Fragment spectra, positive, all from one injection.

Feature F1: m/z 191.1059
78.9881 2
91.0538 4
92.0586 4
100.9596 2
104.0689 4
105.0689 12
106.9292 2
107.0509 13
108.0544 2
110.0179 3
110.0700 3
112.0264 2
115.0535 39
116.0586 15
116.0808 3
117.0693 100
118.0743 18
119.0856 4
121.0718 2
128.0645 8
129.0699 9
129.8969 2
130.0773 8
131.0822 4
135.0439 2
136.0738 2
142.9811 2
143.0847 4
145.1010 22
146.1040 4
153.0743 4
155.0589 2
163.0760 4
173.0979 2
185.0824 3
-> Composition C12H15O2+; not identified further. Observed at 5.3 min.
Fragment ions: m/z 91.0538 C7H7+ (C5H8O2 lost) | m/z 105.0689 C8H9+ (C4H6O2 lost) | m/z 115.0535 C9H7+ (C3H8O2 lost) | m/z 117.0693 C9H9+ (C3H6O2 lost) | m/z 119.0856 C9H11+ (C3H4O2 lost) | m/z 129.0699 C10H9+ (C2H6O2 lost) | m/z 145.1010 C11H13+ (CH2O2 lost)

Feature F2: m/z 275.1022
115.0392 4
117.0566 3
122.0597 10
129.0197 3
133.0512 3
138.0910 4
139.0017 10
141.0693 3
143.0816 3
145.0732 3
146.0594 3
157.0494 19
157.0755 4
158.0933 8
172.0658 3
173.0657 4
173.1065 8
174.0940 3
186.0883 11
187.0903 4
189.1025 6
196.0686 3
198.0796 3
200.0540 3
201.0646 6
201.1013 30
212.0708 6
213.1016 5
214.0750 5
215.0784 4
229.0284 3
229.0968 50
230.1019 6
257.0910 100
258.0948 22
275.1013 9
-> Likely formula C14H14N2O4 ([M+H]+, ion C14H15N2O4+). Likely class: Pyridines and derivatives. Observed at 5.4 min.
Fragment ions: m/z 115.0392 C5H7O3+ (C9H8N2O lost) | m/z 122.0597 C7H8NO+ (C7H7NO3 lost) | m/z 157.0494 C7H9O4+ (C7H6N2 lost) | m/z 173.1065 C11H13N2+ (C3H2O4 lost) | m/z 189.1025 C11H13N2O+ (C3H2O3 lost) | m/z 201.0646 C11H9N2O2+ (C3H6O2 lost) | m/z 201.1013 C12H13N2O+ (C2H2O3 lost) | m/z 212.0708 C13H10NO2+ (CH5NO2 lost) | m/z 213.1016 C13H13N2O+ (CH2O3 lost) | m/z 229.0968 C13H13N2O2+ (CH2O2 lost) | m/z 257.0910 C14H13N2O3+ (H2O lost) | m/z 275.1013 C14H15N2O4+ precursor

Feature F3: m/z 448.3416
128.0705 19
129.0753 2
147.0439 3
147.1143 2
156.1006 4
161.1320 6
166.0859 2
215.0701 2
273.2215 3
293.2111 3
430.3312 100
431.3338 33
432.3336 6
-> Composition C27H46NO4+; not identified further. Likely class: Steroids and steroid derivatives. Observed at 5.5 min.
Fragment ions: m/z 128.0705 C6H10NO2+ | m/z 161.1320 C12H17+ | m/z 430.3312 C27H44NO3+ (H2O lost)

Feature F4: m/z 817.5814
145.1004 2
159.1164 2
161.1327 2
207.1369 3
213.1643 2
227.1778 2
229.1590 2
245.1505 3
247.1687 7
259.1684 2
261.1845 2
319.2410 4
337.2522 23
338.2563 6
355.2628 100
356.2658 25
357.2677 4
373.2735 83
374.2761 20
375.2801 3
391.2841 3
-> Composition C48H81O10+; not identified further. Likely class: Steroids and steroid derivatives. Observed at 5.6 min.
Structure candidates for C24H40O5 [2M+H]+, most likely first: cholic acid, CC(CCC(=O)O)C1CCC2C3C(O)CC4CC(O)CCC4(C)C3CC(O)C12C, p=0.30 | none of these, p=0.70
Fragment ions: m/z 247.1687 C16H23O2+ | m/z 319.2410 C24H31+ | m/z 337.2522 C24H33O+ | m/z 355.2628 C24H35O2+ | m/z 373.2735 C24H37O3+

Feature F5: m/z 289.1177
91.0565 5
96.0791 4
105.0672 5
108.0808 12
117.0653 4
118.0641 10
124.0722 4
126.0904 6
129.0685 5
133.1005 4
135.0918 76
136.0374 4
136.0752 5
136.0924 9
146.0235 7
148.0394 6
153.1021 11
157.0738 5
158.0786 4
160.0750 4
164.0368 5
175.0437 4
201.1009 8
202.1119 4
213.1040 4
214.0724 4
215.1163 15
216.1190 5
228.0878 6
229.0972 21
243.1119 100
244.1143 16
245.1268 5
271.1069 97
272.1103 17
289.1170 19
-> Likely formula C15H16N2O4 ([M+H]+, ion C15H17N2O4+). Likely class: Organooxygen compounds. Observed at 5.7 min.
Fragment ions: m/z 108.0808 C7H10N+ (C8H7NO4 lost) | m/z 118.0641 C8H8N+ (C7H9NO4 lost) | m/z 126.0904 C7H12NO+ (C8H5NO3 lost) | m/z 133.1005 C10H13+ (C5H4N2O4 lost) | m/z 135.0918 C8H11N2+ (C7H6O4 lost) | m/z 136.0752 C8H10NO+ (C7H7NO3 lost) | m/z 148.0394 C8H6NO2+ (C7H11NO2 lost) | m/z 153.1021 C8H13N2O+ (C7H4O3 lost) | m/z 201.1009 C12H13N2O+ (C3H4O3 lost) | m/z 215.1163 C13H15N2O+ (C2H2O3 lost) | m/z 229.0972 C13H13N2O2+ (C2H4O2 lost) | m/z 243.1119 C14H15N2O2+ (CH2O2 lost) | m/z 245.1268 C14H17N2O2+ (CO2 lost) | m/z 271.1069 C15H15N2O3+ (H2O lost) | m/z 289.1170 C15H17N2O4+ precursor

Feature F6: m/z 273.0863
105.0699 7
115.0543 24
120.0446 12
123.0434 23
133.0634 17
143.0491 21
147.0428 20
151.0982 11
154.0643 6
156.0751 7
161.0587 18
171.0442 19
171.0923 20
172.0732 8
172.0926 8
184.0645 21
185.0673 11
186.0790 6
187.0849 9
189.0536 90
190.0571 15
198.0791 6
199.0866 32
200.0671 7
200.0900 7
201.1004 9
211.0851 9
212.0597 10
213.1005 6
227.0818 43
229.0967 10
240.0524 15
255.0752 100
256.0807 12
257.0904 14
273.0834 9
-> Likely formula C14H12N2O4 ([M+H]+, ion C14H13N2O4+). Observed at 5.8 min.
Fragment ions: m/z 105.0699 C8H9+ (C6H4N2O4 lost) | m/z 115.0543 C9H7+ (C5H6N2O4 lost) | m/z 120.0446 C7H6NO+ (C7H7NO3 lost) | m/z 123.0434 C7H7O2+ (C7H6N2O2 lost) | m/z 143.0491 C10H7O+ (C4H6N2O3 lost) | m/z 147.0428 C9H7O2+ (C5H6N2O2 lost) | m/z 154.0643 C11H8N+ (C3H5NO4 lost) | m/z 161.0587 C10H9O2+ (C4H4N2O2 lost) | m/z 171.0442 C11H7O2+ (C3H6N2O2 lost) | m/z 189.0536 C11H9O3+ (C3H4N2O lost) | m/z 199.0866 C12H11N2O+ (C2H2O3 lost) | m/z 211.0851 C13H11N2O+ (CH2O3 lost) | m/z 227.0818 C13H11N2O2+ (CH2O2 lost) | m/z 229.0967 C13H13N2O2+ (CO2 lost) | m/z 240.0524 C13H8N2O3+• | m/z 255.0752 C14H11N2O3+ (H2O lost) | m/z 273.0834 C14H13N2O4+ precursor

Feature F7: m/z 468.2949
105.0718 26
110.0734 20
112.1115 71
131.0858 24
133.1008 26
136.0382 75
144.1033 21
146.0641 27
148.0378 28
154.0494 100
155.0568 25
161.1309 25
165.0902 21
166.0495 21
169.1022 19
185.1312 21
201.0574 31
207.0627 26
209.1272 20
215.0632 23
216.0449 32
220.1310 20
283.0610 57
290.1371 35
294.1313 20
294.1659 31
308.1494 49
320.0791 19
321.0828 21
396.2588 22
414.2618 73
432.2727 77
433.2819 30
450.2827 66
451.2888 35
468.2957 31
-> Composition C25H42NO7+; not identified further. Observed at 5.8 min.
Fragment ions: m/z 112.1115 C7H14N+ | m/z 131.0858 C10H11+ | m/z 133.1008 C10H13+ | m/z 136.0382 C7H6NO2+ | m/z 154.0494 C7H8NO3+ | m/z 155.0568 C7H9NO3+• | m/z 165.0902 C10H13O2+ | m/z 166.0495 C8H8NO3+ | m/z 185.1312 C14H17+ | m/z 294.1313 C15H20NO5+ (C10H22O2 lost) | m/z 308.1494 C16H22NO5+ (C9H20O2 lost) | m/z 414.2618 C25H36NO4+ (3 H2O lost) | m/z 432.2727 C25H38NO5+ (2 H2O lost) | m/z 433.2819 C25H39NO5+• | m/z 450.2827 C25H40NO6+ (H2O lost) | m/z 468.2957 C25H42NO7+ precursor

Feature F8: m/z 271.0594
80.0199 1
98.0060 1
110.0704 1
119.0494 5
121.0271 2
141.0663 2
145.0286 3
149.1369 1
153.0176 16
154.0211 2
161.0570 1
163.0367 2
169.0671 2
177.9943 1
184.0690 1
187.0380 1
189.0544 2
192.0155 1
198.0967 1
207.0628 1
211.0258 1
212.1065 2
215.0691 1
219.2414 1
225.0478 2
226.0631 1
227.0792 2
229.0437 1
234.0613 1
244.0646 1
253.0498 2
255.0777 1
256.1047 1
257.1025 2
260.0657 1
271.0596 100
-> Composition C15H11O5+; not identified further. Observed at 5.9 min.
Fragment ions: m/z 119.0494 C8H7O+ (C7H4O4 lost) | m/z 145.0286 C9H5O2+ (C6H6O3 lost) | m/z 153.0176 C7H5O4+ (C8H6O lost) | m/z 187.0380 C11H7O3+ (C4H4O2 lost) | m/z 189.0544 C11H9O3+ (C4H2O2 lost) | m/z 215.0691 C13H11O3+ (C2O2 lost) | m/z 253.0498 C15H9O4+ (H2O lost) | m/z 271.0596 C15H11O5+ precursor

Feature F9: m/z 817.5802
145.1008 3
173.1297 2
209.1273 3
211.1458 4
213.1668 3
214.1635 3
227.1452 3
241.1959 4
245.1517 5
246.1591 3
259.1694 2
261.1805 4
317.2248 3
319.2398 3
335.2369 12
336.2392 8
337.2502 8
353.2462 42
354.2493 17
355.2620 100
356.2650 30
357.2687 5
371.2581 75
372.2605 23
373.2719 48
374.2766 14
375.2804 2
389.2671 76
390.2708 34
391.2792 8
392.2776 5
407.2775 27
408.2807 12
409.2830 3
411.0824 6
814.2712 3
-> Composition C48H81O10+; not identified further. Likely class: Steroids and steroid derivatives. Observed at 6.1 min.
Structure candidates for C24H40O5 [2M+H]+, most likely first: cholic acid, CC(CCC(=O)O)C1CCC2C3C(O)CC4CC(O)CCC4(C)C3CC(O)C12C, p=0.30 | 1,3,12-Trihydroxycholan-24-oic acid, CC(CCC(=O)O)C1CCC2C3CCC4CC(O)CC(O)C4(C)C3CC(O)C12C, p=0.06 | 6a,12a-Dihydroxylithocholic acid, CC(CCC(=O)O)C1CCC2C3CC(O)C4CC(O)CCC4(C)C3CC(O)C12C, p=0.06 | Cygnocholic acid, CC(CCC(=O)O)C1CC(O)C2C3C(O)CC4CC(O)CCC4(C)C3CCC12C, p=0.04 | Muricholic acid, CC(CCC(=O)O)C1CCC2C3C(O)C(O)C4CC(O)CCC4(C)C3CCC12C, p=0.04 | none of these, p=0.50
Fragment ions: m/z 245.1517 C16H21O2+ | m/z 335.2369 C24H31O+ | m/z 337.2502 C24H33O+ | m/z 353.2462 C24H33O2+ | m/z 355.2620 C24H35O2+ | m/z 371.2581 C24H35O3+ | m/z 373.2719 C24H37O3+ | m/z 389.2671 C24H37O4+ | m/z 407.2775 C24H39O5+

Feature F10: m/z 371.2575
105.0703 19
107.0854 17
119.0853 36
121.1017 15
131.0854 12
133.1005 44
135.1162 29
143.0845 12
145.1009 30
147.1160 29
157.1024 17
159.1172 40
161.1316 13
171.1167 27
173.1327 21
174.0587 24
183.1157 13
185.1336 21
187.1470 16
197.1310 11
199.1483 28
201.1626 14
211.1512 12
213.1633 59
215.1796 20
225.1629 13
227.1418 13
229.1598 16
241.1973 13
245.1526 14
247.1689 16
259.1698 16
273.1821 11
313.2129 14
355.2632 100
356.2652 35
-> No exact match. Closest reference: 6a,12a-Dihydroxylithocholic acid, CC(CCC(=O)O)C1CCC2C3CC(O)C4CC(O)CCC4(C)C3CC(O)C12C ([M+H-2H2O]+ 373.2737), shifted by -2.0157 (-H2). That gives C24H35O3+. Treat the relationship as a lead only. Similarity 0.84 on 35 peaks. Possibly an in-source product of F9. Observed at 6.2 min.
Fragment ions: m/z 105.0703 C8H9+ | m/z 107.0854 C8H11+ | m/z 119.0853 C9H11+ | m/z 121.1017 C9H13+ | m/z 131.0854 C10H11+ | m/z 133.1005 C10H13+ | m/z 135.1162 C10H15+ | m/z 143.0845 C11H11+ | m/z 145.1009 C11H13+ | m/z 147.1160 C11H15+ | m/z 159.1172 C12H15+ | m/z 161.1316 C12H17+ | m/z 171.1167 C13H15+ | m/z 173.1327 C13H17+ (C11H18O3 lost) | m/z 183.1157 C14H15+ (C10H20O3 lost) | m/z 187.1470 C14H19+ (C10H16O3 lost) | m/z 197.1310 C15H17+ (C9H18O3 lost) | m/z 199.1483 C15H19+ (C9H16O3 lost) | m/z 201.1626 C15H21+ (C9H14O3 lost) | m/z 213.1633 C16H21+ (C8H14O3 lost) | m/z 215.1796 C16H23+ (C8H12O3 lost) | m/z 225.1629 C17H21+ (C7H14O3 lost) | m/z 227.1418 C16H19O+ (C8H16O2 lost) | m/z 245.1526 C16H21O2+ (C8H14O lost) | m/z 247.1689 C16H23O2+ (C8H12O lost) | m/z 259.1698 C17H23O2+ (C7H12O lost)

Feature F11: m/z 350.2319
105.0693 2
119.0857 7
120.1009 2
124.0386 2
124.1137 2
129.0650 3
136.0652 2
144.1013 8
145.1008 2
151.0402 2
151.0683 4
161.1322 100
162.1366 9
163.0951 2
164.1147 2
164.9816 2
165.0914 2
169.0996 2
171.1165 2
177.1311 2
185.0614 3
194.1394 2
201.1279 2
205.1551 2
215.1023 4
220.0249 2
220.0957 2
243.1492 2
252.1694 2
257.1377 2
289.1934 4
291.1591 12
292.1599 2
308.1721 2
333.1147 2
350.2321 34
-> Composition C20H32NO4+; not identified further. Observed at 6.2 min.
Fragment ions: m/z 119.0857 C9H11+ | m/z 144.1013 C7H14NO2+ | m/z 161.1322 C12H17+ (C8H15NO4 lost) | m/z 291.1591 C17H23O4+ (C3H9N lost) | m/z 350.2321 C20H32NO4+ precursor

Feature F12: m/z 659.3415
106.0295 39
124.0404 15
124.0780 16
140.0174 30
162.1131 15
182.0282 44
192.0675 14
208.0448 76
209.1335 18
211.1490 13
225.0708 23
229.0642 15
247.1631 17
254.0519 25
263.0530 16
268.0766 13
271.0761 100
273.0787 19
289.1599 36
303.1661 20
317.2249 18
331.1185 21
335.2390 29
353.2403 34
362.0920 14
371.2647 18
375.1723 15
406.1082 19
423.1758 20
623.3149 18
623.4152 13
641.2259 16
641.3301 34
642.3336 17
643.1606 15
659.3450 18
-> Formula only (level 4): C38H44F2N4O4, [M+H]+. Observed at 6.2 min.
Fragment ions: m/z 106.0295 C3H5FNO2+ | m/z 124.0404 C3H7FNO3+ | m/z 140.0174 C6H2F2N2+• | m/z 182.0282 C8H4F2N2O+• | m/z 192.0675 C13H8N2+• | m/z 208.0448 C10H6F2N2O+• | m/z 254.0519 C14H6F2N3+ | m/z 263.0530 C17H7F2N+• | m/z 303.1661 C18H21F2N2+ | m/z 353.2403 C20H31F2N2O+ | m/z 371.2647 C18H35N4O4+ | m/z 406.1082 C21H15FN4O4+• | m/z 623.3149 C38H41F2N4O2+ (2 H2O lost) | m/z 641.3301 C38H43F2N4O3+ (H2O lost) | m/z 659.3450 C38H45F2N4O4+ precursor

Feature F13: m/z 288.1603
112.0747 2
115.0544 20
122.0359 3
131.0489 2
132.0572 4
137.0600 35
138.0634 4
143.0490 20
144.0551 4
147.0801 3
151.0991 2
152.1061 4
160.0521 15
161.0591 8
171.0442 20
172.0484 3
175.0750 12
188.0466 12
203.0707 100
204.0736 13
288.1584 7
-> Composition C17H22NO3+; not identified further. Likely class: Phenols. Observed at 6.4 min.
Fragment ions: m/z 115.0544 C9H7+ (C8H15NO3 lost) | m/z 137.0600 C8H9O2+ (C9H13NO lost) | m/z 143.0490 C10H7O+ (C7H15NO2 lost) | m/z 152.1061 C9H14NO+ (C8H8O2 lost) | m/z 160.0521 C10H8O2+• | m/z 161.0591 C10H9O2+ (C7H13NO lost) | m/z 171.0442 C11H7O2+ (C6H15NO lost) | m/z 175.0750 C11H11O2+ (C6H11NO lost) | m/z 188.0466 C11H8O3+• | m/z 203.0707 C12H11O3+ (C5H11N lost) | m/z 288.1584 C17H22NO3+ precursor

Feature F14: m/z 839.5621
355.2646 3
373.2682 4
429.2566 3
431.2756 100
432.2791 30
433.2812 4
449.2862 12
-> Composition C48H80NaO10+; not identified further. Observed at 6.5 min.

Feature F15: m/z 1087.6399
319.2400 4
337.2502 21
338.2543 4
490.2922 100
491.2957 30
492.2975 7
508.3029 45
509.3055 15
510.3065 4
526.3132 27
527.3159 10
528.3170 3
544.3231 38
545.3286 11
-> Composition C62H91N2O14+; not identified further. Likely class: Steroids and steroid derivatives. Observed at 6.5 min.
Structure candidates for C31H45NO7 [2M+H]+, most likely first: CC(CCC(=O)Nc1ccc(O)c(C(=O)O)c1)C1CCC2C3C(O)CC4CC(O)CCC4(C)C3CC(O)C12C (in silico), p=0.18 | none of these, p=0.82
Fragment ions: m/z 319.2400 C24H31+ | m/z 337.2502 C24H33O+ | m/z 490.2922 C31H40NO4+ | m/z 508.3029 C31H42NO5+

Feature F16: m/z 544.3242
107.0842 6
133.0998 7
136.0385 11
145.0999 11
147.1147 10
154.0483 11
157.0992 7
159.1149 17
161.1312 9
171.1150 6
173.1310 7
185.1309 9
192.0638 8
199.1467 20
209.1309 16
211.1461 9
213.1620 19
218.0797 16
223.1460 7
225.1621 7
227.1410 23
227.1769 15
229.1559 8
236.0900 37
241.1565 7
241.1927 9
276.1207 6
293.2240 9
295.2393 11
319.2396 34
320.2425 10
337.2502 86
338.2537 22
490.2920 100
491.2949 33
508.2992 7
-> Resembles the [M+H]+ spectrum of Tyr-CA (CC(CCC(=O)NC(Cc1ccc(O)cc1)C(=O)O)C1CCC2C3C(O)CC4CC(O)CCC4(C)C3CC(O)C12C, m/z 572.3582); the precursor differs by -C2H4. Formula C31H45NO7, [M+H]+. The link is tentative. Observed at 6.5 min.
Fragment ions: m/z 145.0999 C11H13+ | m/z 161.1312 C12H17+ | m/z 199.1467 C15H19+ | m/z 209.1309 C16H17+ | m/z 213.1620 C16H21+ | m/z 225.1621 C17H21+ | m/z 236.0900 C12H14NO4+ | m/z 293.2240 C22H29+ | m/z 319.2396 C24H31+ | m/z 337.2502 C24H33O+ | m/z 490.2920 C31H40NO4+ (3 H2O lost)

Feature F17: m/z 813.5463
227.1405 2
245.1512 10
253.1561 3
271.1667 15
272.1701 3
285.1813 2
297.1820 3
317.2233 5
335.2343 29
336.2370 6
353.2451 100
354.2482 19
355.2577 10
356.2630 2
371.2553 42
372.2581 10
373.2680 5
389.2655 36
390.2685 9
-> Composition C48H77O10+; not identified further. Observed at 6.6 min.
Fragment ions: m/z 335.2343 C24H31O+ | m/z 353.2451 C24H33O2+ | m/z 371.2553 C24H35O3+ | m/z 389.2655 C24H37O4+

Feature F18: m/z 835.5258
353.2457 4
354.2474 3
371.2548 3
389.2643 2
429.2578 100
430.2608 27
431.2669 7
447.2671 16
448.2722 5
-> Composition C48H76NaO10+; not identified further. Likely class: Steroids and steroid derivatives. Observed at 6.6 min.

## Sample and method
Listed for the study as a whole: Homo sapiens, Rattus norvegicus
Instrument: maXis
Preparation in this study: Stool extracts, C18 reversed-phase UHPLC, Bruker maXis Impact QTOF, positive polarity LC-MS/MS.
Material: stool
Method: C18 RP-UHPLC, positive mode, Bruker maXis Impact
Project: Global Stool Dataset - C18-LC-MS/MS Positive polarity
